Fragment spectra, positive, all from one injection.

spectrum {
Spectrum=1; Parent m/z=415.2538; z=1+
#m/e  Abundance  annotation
87.0440  3  C4H7O2+
89.0592  81  C4H9O2+ (*CCOCCO)
90.0632  4
107.0705  2  C4H11O3+ (*OCCOCCO)
131.0700  3  C6H11O3+
133.0855  90  C6H13O3+ (*CCOCCOCCO)
134.0896  6
177.1122  47  C8H17O4+ (*CCOCCOCCOCCO)
178.1142  4
221.1373  13  C10H21O5+ (*CCOCCOCCOCCOCCO)
239.1481  4  C10H23O6+ (*OCCOCCOCCOCCOCCO)
265.1617  3
283.1748  4  C12H27O7+ (*OCCOCCOCCOCCOCCOCCO)
309.1877  2
327.1998  5  C14H31O8+ (*OCCOCCOCCOCCOCCOCCOCCO)
371.2273  10  C16H35O9+ loss of C2H4O
415.2534  100  C18H39O10+ (precursor)
}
Neutral formula C18H38O10 ([M+H]+); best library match Nonaethylene glycol, SMILES OCCOCCOCCOCCOCCOCCOCCOCCOCCO. (Organooxygen compounds). Eluted at 2.6 min.

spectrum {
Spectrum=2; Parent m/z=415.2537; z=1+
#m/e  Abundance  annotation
89.0593  80  C4H9O2+ (*CCOCCO)
90.0631  4
131.0691  4  C6H11O3+
133.0857  98  C6H13O3+ (*CCOCCOCCO)
134.0887  4
175.0966  3  C8H15O4+
177.1117  48  C8H17O4+ (*CCOCCOCCOCCO)
178.1160  3
221.1384  16  C10H21O5+ (*CCOCCOCCOCCOCCO)
239.1465  4
265.1636  5  C12H25O6+ (*CCOCCOCCOCCOCCOCCO)
283.1760  4
309.1919  3
327.2003  6  C14H31O8+ (*OCCOCCOCCOCCOCCOCCOCCO)
371.2267  8  C16H35O9+ loss of C2H4O
415.2535  100  C18H39O10+ (precursor)
}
C18H38O10, seen as [M+H]+. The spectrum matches Nonaethylene glycol, OCCOCCOCCOCCOCCOCCOCCOCCOCCO (MSI level 2). Class: Organic oxygen compounds > Organooxygen compounds. Eluted at 2.6 min.

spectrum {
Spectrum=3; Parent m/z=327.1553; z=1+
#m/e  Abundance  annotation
126.0912  23  C7H12NO+
136.0754  38  C8H10NO+
150.0537  23
164.0698  100  C9H10NO2+
165.0722  20
166.0507  15
182.0808  100  C9H12NO3+
183.0861  24
222.1118  53  C12H16NO3+
224.1279  31  C12H18NO3+
249.1247  18
250.1078  65  C13H16NO4+ loss of C2H7NO2
264.1253  25
267.1334  56  C13H19N2O4+ loss of C2H4O2
274.1078  42  C15H16NO4+ loss of 2 H2O + NH3
292.1190  75
325.1671  17
327.1538  38  C15H23N2O6+ (precursor)
}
Composition C15H23N2O6+; not identified further. Eluted at 2.7 min.

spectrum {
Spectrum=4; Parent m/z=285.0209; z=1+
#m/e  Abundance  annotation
92.0496  11  C6H6N+
108.0447  24  C6H6NO+
130.0158  5  C4H5ClN3+
156.0110  100  C6H6NO2S+
157.0128  7
285.0201  54  C10H10ClN4O2S+ (precursor)
}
Putatively Sulfachloropyridazine (C10H9ClN4O2S, [M+H]+): Nc1ccc(S(=O)(=O)Nc2ccc(Cl)nn2)cc1 The isomer Sulfaclozine (Nc1ccc(S(=O)(=O)Nc2cncc(Cl)n2)cc1) fits about as well. (Benzenoids / Benzene and substituted derivatives). Eluted at 2.7 min.

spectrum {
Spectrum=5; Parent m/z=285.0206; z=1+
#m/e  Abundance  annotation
92.0490  15  C6H6N+
108.0440  18  C6H6NO+
130.0149  4
156.0113  100  C6H6NO2S+
157.0147  4
158.0069  3
285.0209  54  C10H10ClN4O2S+ (precursor)
}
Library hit: Sulfachloropyridazine; C10H9ClN4O2S; [M+H]+; Nc1ccc(S(=O)(=O)Nc2ccc(Cl)nn2)cc1. The isomer Sulfaclozine (Nc1ccc(S(=O)(=O)Nc2cncc(Cl)n2)cc1) fits about as well. Belongs to Benzene and substituted derivatives. Eluted at 2.8 min.

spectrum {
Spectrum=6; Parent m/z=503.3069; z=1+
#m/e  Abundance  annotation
87.0432  7  C4H7O2+
89.0595  92  C4H9O2+ (*CCOCCO)
103.0384  10
107.0710  4  C4H11O3+ (*OCCOCCO)
131.0682  4
133.0861  90  C6H13O3+ (*CCOCCOCCO)
134.0892  9
175.0964  4  C8H15O4+
177.1111  67  C8H17O4+ (*CCOCCOCCOCCO)
178.1163  6
221.1388  17  C10H21O5+ (*CCOCCOCCOCCOCCO)
265.1641  10  C12H25O6+ (*CCOCCOCCOCCOCCOCCO)
283.1750  7  C12H27O7+ (*OCCOCCOCCOCCOCCOCCO)
309.1896  6
415.2541  6
459.2776  7
487.2411  7
503.3076  100  C22H47O12+ (precursor)
}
Putatively undecaethylene glycol (C22H46O12, [M+H]+): OCCOCCOCCOCCOCCOCCOCCOCCOCCOCCOCCO. (Organic oxygen compounds > Organooxygen compounds). Eluted at 2.8 min.

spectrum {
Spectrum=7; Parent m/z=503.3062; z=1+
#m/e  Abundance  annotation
87.0435  6  C4H7O2+
89.0592  72  C4H9O2+ (*CCOCCO)
90.0625  4
131.0699  4  C6H11O3+
133.0856  100  C6H13O3+ (*CCOCCOCCO)
134.0888  6
175.0970  5  C8H15O4+
177.1119  62  C8H17O4+ (*CCOCCOCCOCCO)
178.1157  5
221.1385  18  C10H21O5+ (*CCOCCOCCOCCOCCO)
265.1653  8
283.1749  4  C12H27O7+ (*OCCOCCOCCOCCOCCOCCO)
309.1890  6
327.2021  4
353.2174  4
415.2547  4
459.2774  7
503.3060  98  C22H47O12+ (precursor)
}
Neutral formula C22H46O12 ([M+H]+); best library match undecaethylene glycol, SMILES OCCOCCOCCOCCOCCOCCOCCOCCOCCOCCOCCO. Belongs to Organic oxygen compounds / Organooxygen compounds. Eluted at 2.8 min.

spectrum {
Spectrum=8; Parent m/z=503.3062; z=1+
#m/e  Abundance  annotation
87.0438  5  C4H7O2+
89.0594  75  C4H9O2+ (*CCOCCO)
131.0700  4  C6H11O3+
133.0854  95  C6H13O3+ (*CCOCCOCCO)
134.0892  7
175.0966  4  C8H15O4+
177.1121  59  C8H17O4+ (*CCOCCOCCOCCO)
178.1142  5
221.1383  17  C10H21O5+ (*CCOCCOCCOCCOCCO)
265.1647  9  C12H25O6+ (*CCOCCOCCOCCOCCOCCO)
283.1753  5  C12H27O7+ (*OCCOCCOCCOCCOCCOCCO)
309.1908  6
327.2006  5  C14H31O8+ (*OCCOCCOCCOCCOCCOCCOCCO)
353.2140  4
371.2308  3
415.2523  5
459.2798  7
503.3062  100  C22H47O12+ (precursor)
}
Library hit: undecaethylene glycol; C22H46O12; [M+H]+; OCCOCCOCCOCCOCCOCCOCCOCCOCCOCCOCCO. Class: Organic oxygen compounds > Organooxygen compounds. Eluted at 2.8 min.

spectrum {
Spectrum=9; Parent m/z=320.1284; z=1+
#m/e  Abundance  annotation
89.0596  2
133.0865  3
202.0774  8
203.0843  4  C16H11+
229.0867  3
230.0965  82  C17H12N+ loss of C3H6O3
231.0999  10
248.1064  16  C17H14NO+ loss of C3H4O2
249.1114  5
276.1018  4  C18H14NO2+ loss of C2H4O
320.1272  100  C20H18NO3+ (precursor)
}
C20H18NO3+; most likely C20H17NO3 as [M+H]+. No structure assigned. Likely class: Pyridines and derivatives. Eluted at 3.0 min.

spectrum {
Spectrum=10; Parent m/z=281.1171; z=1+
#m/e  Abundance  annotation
91.0518  3
107.0487  22  C7H7O+
121.1005  3
133.0644  12  C9H9O+
145.0615  5
160.1133  3
161.0577  16
162.0610  3
175.0757  4  C11H11O2+
181.0647  5  C13H9O+
187.0781  5
201.0840  3
219.1023  3
235.1085  4
239.1035  6
263.1054  12  C18H15O2+ loss of H2O
264.1132  3  C18H16O2+•
281.1174  100  C18H17O3+ (precursor)
}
Composition C18H17O3+; not identified further. Eluted at 3.1 min.

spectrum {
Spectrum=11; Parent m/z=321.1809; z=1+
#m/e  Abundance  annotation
83.0855  9  C6H11+
108.0807  26  C7H10N+
126.0914  43  C7H12NO+
136.0754  35  C8H10NO+
150.0909  72  C9H12NO+
168.1013  100  C9H14NO2+
169.1030  9
178.0860  59  C10H12NO2+
179.0898  12
194.0819  9  C10H12NO3+
196.0964  54  C10H14NO3+
233.1627  9
261.1587  11  C15H21N2O2+ loss of C2H4O2
275.1761  34
293.1839  33
303.1697  80  C17H23N2O3+ loss of H2O
304.1746  19
321.1801  90  C17H25N2O4+ (precursor)
}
Composition C17H25N2O4+; not identified further. Eluted at 3.4 min.

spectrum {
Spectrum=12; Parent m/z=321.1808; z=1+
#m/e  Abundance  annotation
83.0849  9  C6H11+
108.0805  21  C7H10N+
126.0908  37  C7H12NO+
136.0750  32  C8H10NO+
150.0908  44  C9H12NO+
168.1017  98  C9H14NO2+
169.1052  11
178.0862  45  C10H12NO2+
196.0965  49  C10H14NO3+
233.1646  5  C14H21N2O+ loss of C3H4O3
261.1614  8
275.1761  23
276.1807  4
293.1860  35  C16H25N2O3+ loss of CO
294.1895  8
303.1698  84  C17H23N2O3+ loss of H2O
304.1723  18
321.1800  100  C17H25N2O4+ (precursor)
}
Composition C17H25N2O4+; not identified further. Eluted at 3.5 min.

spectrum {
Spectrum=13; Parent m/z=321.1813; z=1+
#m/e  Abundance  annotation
83.0847  16  C6H11+
108.0812  23  C7H10N+
126.0907  46  C7H12NO+
136.0755  52  C8H10NO+
150.0915  54  C9H12NO+
168.1019  100  C9H14NO2+
169.1059  15
178.0857  45  C10H12NO2+
196.0960  41  C10H14NO3+
233.1679  9
261.1602  15  C15H21N2O2+ loss of C2H4O2
275.1738  24
276.1755  8
293.1854  24  C16H25N2O3+ loss of CO
294.1903  7
303.1693  63  C17H23N2O3+ loss of H2O
304.1697  13
321.1807  66  C17H25N2O4+ (precursor)
}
C17H25N2O4+; most likely C17H24N2O4 as [M+H]+. No structure assigned. Eluted at 3.5 min.

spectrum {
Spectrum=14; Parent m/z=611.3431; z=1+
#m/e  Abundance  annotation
194.0850  6
199.1215  5
211.1235  5  C14H15N2+
283.1483  6  C22H19+
285.1612  13
301.1508  12  C12H21N4O5+
329.1541  4  C23H21O2+
343.1633  22
344.1734  43  C19H24N2O4+•
345.1803  9  C19H25N2O4+
359.1572  7
430.3246  5
468.2497  80  C26H34N3O5+
469.2553  26
593.3330  56  C33H45N4O6+ loss of H2O
594.3372  22
609.3340  7
611.3436  100  C33H47N4O7+ (precursor)
}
C33H47N4O7+; most likely C33H46N4O7 as [M+H]+. No structure assigned. Likely class: Tetrapyrroles and derivatives. Eluted at 3.5 min.
Chance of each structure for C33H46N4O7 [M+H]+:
  CCC1C(C=C2NC(Cc3[nH]c(CC4NC(=O)C(C(C)O)=C4C)c(C)c3CCC(=O)O)=C(CCC(=O)O)C2C)NC(=O)C1C (0.06)
  CC=C1C(O)NC(Cc2[nH]c(C=c3[nH]c(=C(O)C4NC(=O)C(C)C4CC)c(C)c3CCC(=O)O)c(CCC(=O)O)c2C)C1C (0.06)
  none of these (0.88)

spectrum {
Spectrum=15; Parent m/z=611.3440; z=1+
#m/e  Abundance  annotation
89.0593  8
133.0842  6
211.1233  7  C14H15N2+
285.1578  9
301.1548  21  C17H21N2O3+
329.1437  10
343.1674  25  C22H21N3O+•
344.1716  50  C19H24N2O4+•
345.1787  12  C16H27NO7+•
361.1718  7  C14H25N4O7+
468.2502  84
469.2501  39
470.2563  7
579.8228  9
593.3314  53  C33H45N4O6+ loss of H2O
594.3359  29
609.3265  11
611.3434  100  C33H47N4O7+ (precursor)
}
C33H47N4O7+; most likely C33H46N4O7 as [M+H]+. No structure assigned. Likely class: Tetrapyrroles and derivatives. Eluted at 3.5 min.
Chance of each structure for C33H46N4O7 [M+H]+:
  CCC1C(C=C2NC(Cc3[nH]c(CC4NC(=O)C(C(C)O)=C4C)c(C)c3CCC(=O)O)=C(CCC(=O)O)C2C)NC(=O)C1C (0.06)
  CC=C1C(O)NC(Cc2[nH]c(C=c3[nH]c(=C(O)C4NC(=O)C(C)C4CC)c(C)c3CCC(=O)O)c(CCC(=O)O)c2C)C1C (0.06)
  none of these (0.88)

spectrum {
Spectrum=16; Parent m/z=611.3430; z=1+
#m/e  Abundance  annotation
89.0595  6
133.0846  7
180.1041  9
211.1249  6
225.1389  5  C15H17N2+
285.1637  12  C22H21+
301.1556  13
329.1469  13  C15H23NO7+•
331.1671  8
343.1638  19  C19H23N2O4+
344.1741  52  C22H22N3O+
345.1783  10
468.2494  79  C26H34N3O5+
469.2536  36
593.3307  49  C33H45N4O6+ loss of H2O
594.3353  21
609.3227  9
611.3425  100  C33H47N4O7+ (precursor)
}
C33H47N4O7+; most likely C33H46N4O7 as [M+H]+. No structure assigned. Likely class: Tetrapyrroles and derivatives. Eluted at 3.5 min.
Chance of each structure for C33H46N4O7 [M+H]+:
  CCC1C(C=C2NC(Cc3[nH]c(CC4NC(=O)C(C(C)O)=C4C)c(C)c3CCC(=O)O)=C(CCC(=O)O)C2C)NC(=O)C1C (0.06)
  CC=C1C(O)NC(Cc2[nH]c(C=c3[nH]c(=C(O)C4NC(=O)C(C)C4CC)c(C)c3CCC(=O)O)c(CCC(=O)O)c2C)C1C (0.06)
  none of these (0.88)

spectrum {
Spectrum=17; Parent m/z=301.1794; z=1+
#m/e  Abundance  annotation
97.0635  23
105.0691  9  C8H9+
121.0641  91  C8H9O+
122.0709  12
123.0798  10  C8H11O+
133.1041  15
135.0797  16  C9H11O+
147.0807  10  C10H11O+
161.0944  37
163.1042  10
187.1126  32
201.1252  25
209.1014  11
211.1120  22  C15H15O+ loss of C4H10O2
223.1118  10  C16H15O+ loss of C3H10O2
265.1577  36  C19H21O+ loss of 2 H2O
283.1688  80  C19H23O2+ loss of H2O
301.1788  100  C19H25O3+ (precursor)
}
Composition C19H25O3+; not identified further. Likely class: Steroids and steroid derivatives. Eluted at 3.6 min.
Chance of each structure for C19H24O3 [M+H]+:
  adrenosterone, CC12CC(=O)C3C(CCC4=CC(=O)CCC43C)C1CCC2=O (0.29)
  9alpha-hydroxyandrosta-1,4-diene-3,17-dione, CC12CCC3(O)C(CCC4=CC(=O)C=CC43C)C1CCC2=O (0.09)
  Testolactone, CC12CCC3C(CCC4=CC(=O)C=CC43C)C1CCC(=O)O2 (0.09)
  none of these (0.53)

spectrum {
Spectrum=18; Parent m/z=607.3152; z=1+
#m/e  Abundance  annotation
89.0589  12
133.0850  6
180.1035  14
181.1057  5
221.1371  7
228.1294  5
257.1270  11
258.1327  8  C12H20NO5+
287.1382  6  C16H19N2O3+
301.1543  26  C17H21N2O3+
302.1624  4
303.1719  8
315.1348  13
317.1487  100  C17H21N2O4+
318.1489  24  C21H20NO2+
482.2299  12  C28H34O7+•
605.2877  9
607.3234  11
}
C33H43N4O7+; most likely C33H42N4O7 as [M+H]+. No structure assigned. Likely class: Tetrapyrroles and derivatives. Eluted at 3.8 min.
Chance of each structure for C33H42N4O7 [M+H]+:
  C=CC1=C(C)C(Cc2[nH]c(Cc3[nH]c(C=C4NC(=O)C(C)C4CC)c(C)c3CCC(=O)O)c(CC(O)C(=O)O)c2C)NC1=O (0.08)
  C=CC1=C(C)C(Cc2[nH]c(Cc3[nH]c(C=C4NC(=O)C(C)C4CCO)c(C)c3CCC(=O)O)c(CCC(=O)O)c2C)NC1=O (0.04)
  C=CC1=C(C)C(Cc2[nH]c(Cc3[nH]c(C=C4NC(=O)C(C)C4C(C)O)c(C)c3CCC(=O)O)c(CCC(=O)O)c2C)NC1=O (0.04)
  CC=C1C(=O)NC(Cc2[nH]c(Cc3[nH]c(C=C4NC(=O)C(C)C4CC)c(C)c3CCC(=O)O)c(CCC(=O)O)c2C)C1=CO (0.03)
  none of these (0.81)

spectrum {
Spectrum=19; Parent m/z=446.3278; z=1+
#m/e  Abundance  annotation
128.0704  6  C6H10NO2+
161.1312  2
271.2045  2
426.3034  2
428.3156  100  C27H42NO3+ loss of H2O
429.3177  30
430.3314  33
431.3344  5
446.3253  17  C27H44NO4+ (precursor)
}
Composition C27H44NO4+; not identified further. Likely class: Steroids and steroid derivatives. Eluted at 3.9 min.

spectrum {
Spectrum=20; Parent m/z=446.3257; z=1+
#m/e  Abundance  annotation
128.0701  4  C6H10NO2+
161.1315  2
271.2100  3
428.3156  100  C27H42NO3+ loss of H2O
429.3209  28
430.3298  16
431.3368  2
446.3250  14  C27H44NO4+ (precursor)
}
Composition C27H44NO4+; not identified further. Likely class: Steroids and steroid derivatives. Eluted at 3.9 min.

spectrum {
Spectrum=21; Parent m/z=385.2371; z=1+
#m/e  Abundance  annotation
121.0643  30  C8H9O+
135.0802  26  C9H11O+
145.1028  10
147.0792  22  C10H11O+
159.0803  8  C11H11O+
161.1333  7
171.0798  17  C12H11O+
173.0938  17
199.1103  15
267.1702  8
321.2232  22
331.2044  15  C24H27O+ loss of 3 H2O
339.2307  12  C23H31O2+ loss of CH2O2
349.2162  25  C24H29O2+ loss of 2 H2O
350.2249  8
367.2259  100  C24H31O3+ loss of H2O
368.2317  16
385.2368  15  C24H33O4+ (precursor)
}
C24H33O4+; most likely C24H32O4 as [M+H]+. No structure assigned. Eluted at 4.5 min.
Chance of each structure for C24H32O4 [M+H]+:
  CC(CCC(=O)O)C1CCC2C3CCC4=CC(=O)C=CC4(C)C3CC(=O)C12C (0.29)
  CC12C=CC(=O)C=C1CCC1C2CCC2(C)C1C1CCC1C2(O)CCC(=O)O (0.07)
  none of these (0.64)

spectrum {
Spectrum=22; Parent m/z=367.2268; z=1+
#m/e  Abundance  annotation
119.0846  7  C9H11+
121.0647  32  C8H9O+
131.0847  10  C10H11+
135.0802  13  C9H11O+
145.1029  8
147.0807  19  C10H11O+
161.0992  13
171.0797  9  C12H11O+
173.0953  20  C12H13O+
185.1331  10  C14H17+
187.1481  8  C14H19+
199.1096  8
211.1103  14
227.1455  7
321.2211  16  C23H29O+ loss of CH2O2
331.2079  16
349.2151  23  C24H29O2+ loss of H2O
367.2267  100  C24H31O3+ (precursor)
}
Composition C24H31O3+; not identified further. Likely class: Steroids and steroid derivatives. Eluted at 4.6 min.

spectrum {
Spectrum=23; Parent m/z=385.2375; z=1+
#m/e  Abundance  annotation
121.0643  21  C8H9O+
135.0797  16  C9H11O+
147.0801  18  C10H11O+
159.0798  7  C11H11O+
161.0963  8  C11H13O+
171.0804  10  C12H11O+
173.0961  18  C12H13O+
225.1267  7  C16H17O+
227.1433  5  C16H19O+
233.1529  6  C15H21O2+
321.2210  17  C23H29O+ loss of CH2O2 + H2O
331.2059  14  C24H27O+ loss of 3 H2O
339.2321  6  C23H31O2+ loss of CH2O2
349.2164  27  C24H29O2+ loss of 2 H2O
350.2210  8
367.2267  100  C24H31O3+ loss of H2O
368.2299  20
385.2385  10  C24H33O4+ (precursor)
}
Composition C24H33O4+; not identified further. Eluted at 4.6 min.

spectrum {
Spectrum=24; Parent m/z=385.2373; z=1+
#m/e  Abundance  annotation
121.0642  22  C8H9O+
135.0804  14  C9H11O+
147.0798  15  C10H11O+
159.0791  6
161.0954  10  C11H13O+
171.0801  8  C12H11O+
173.0960  15  C12H13O+
207.1376  8  C13H19O2+
211.1109  6  C15H15O+
321.2209  21  C23H29O+ loss of CH2O2 + H2O
331.2053  12  C24H27O+ loss of 3 H2O
339.2307  7  C23H31O2+ loss of CH2O2
349.2159  30  C24H29O2+ loss of 2 H2O
350.2168  6
367.2267  100  C24H31O3+ loss of H2O
368.2300  22
383.1670  14
385.2359  13  C24H33O4+ (precursor)
}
Composition C24H33O4+; not identified further. Eluted at 4.6 min.

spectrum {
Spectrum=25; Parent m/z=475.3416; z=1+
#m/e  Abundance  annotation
93.0679  7
95.0869  7
121.1023  12
145.1010  9  C11H13+
147.1163  7  C11H15+
149.1332  7  C11H17+
177.1640  100  C13H21+
178.1671  7
187.1449  8
189.1642  15  C14H21+
203.1456  8
203.1790  22  C15H23+
249.1486  10  C15H21O3+
385.2764  11
439.3203  48  C29H43O3+ loss of 2 H2O
440.3254  15
457.3310  17  C29H45O4+ loss of H2O
475.3378  11  C29H47O5+ (precursor)
}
C29H47O5+; most likely C29H46O5 as [M+H]+. No structure assigned. Eluted at 4.6 min.

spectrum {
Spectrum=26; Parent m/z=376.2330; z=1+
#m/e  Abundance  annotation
93.0688  8  C7H9+
107.0836  7
119.0861  11  C9H11+
121.1004  75  C9H13+
122.1051  10
133.0986  12
161.1318  59  C12H17+
177.1278  11  C12H17O+
179.1431  46  C12H19O+
181.1213  7  C11H17O2+
237.1480  18
239.1649  68
240.1675  16
241.1410  9
299.1852  100  C16H27O5+ loss of C2H7NO2
300.1915  18
301.1639  44  C15H25O6+ loss of C3H9NO
376.2282  9  C18H34NO7+ (precursor)
}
C18H34NO7+; most likely C18H30O7 as [M+NH4]+. No structure assigned. Eluted at 4.6 min.

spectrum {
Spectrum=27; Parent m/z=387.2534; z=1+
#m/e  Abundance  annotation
97.0649  7  C6H9O+
109.0648  9  C7H9O+
119.0869  7
121.0635  8
123.0799  7  C8H11O+
147.0819  19
173.0970  8
185.1313  7  C14H17+
187.1172  6
323.2368  32  C23H31O+ loss of CH2O2 + H2O
324.2399  8
333.2237  7
351.2335  26
367.2260  6
369.2415  100  C24H33O3+ loss of H2O
370.2436  18
385.2355  22
387.2529  75  C24H35O4+ (precursor)
}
C24H35O4+; most likely C24H34O4 as [M+H]+. No structure assigned. Likely class: Steroids and steroid derivatives. Eluted at 4.7 min.
Chance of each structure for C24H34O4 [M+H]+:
  3,12-Dioxochol-4-en-24-oic Acid, CC(CCC(=O)O)C1CCC2C3CCC4=CC(=O)CCC4(C)C3CC(=O)C12C (0.40)
  CC12CCC(=O)C=C1CCC1C2CCC2(C)C1C1CCC1C2(O)CCC(=O)O (0.03)
  none of these (0.57)

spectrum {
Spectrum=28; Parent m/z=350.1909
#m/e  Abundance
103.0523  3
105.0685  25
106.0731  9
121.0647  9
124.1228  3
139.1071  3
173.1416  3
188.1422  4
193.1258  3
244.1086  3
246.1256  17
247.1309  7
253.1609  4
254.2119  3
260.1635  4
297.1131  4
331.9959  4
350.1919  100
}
No confident match or formula. Eluted at 4.7 min.

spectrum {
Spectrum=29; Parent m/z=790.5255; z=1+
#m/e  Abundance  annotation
185.1301  2
323.2366  14  C23H31O+
324.2417  2
333.2200  2
351.2327  6
369.2429  34  C24H33O3+
370.2450  13
387.2525  100  C24H35O4+
388.2555  27
389.2576  6
404.2769  11
405.2858  4
409.2357  47  C26H33O4+
410.2422  4
461.2260  2
}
Composition C48H72NO8+; not identified further. Another ion of the same compound would help confirm this. Eluted at 4.7 min.

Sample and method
Source: Homo sapiens
Acquired on: maXis
Study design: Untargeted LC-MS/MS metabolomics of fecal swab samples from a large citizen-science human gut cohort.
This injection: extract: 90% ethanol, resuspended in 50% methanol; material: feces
Data set: AmericanGut3K dataset
Tags: Fecal
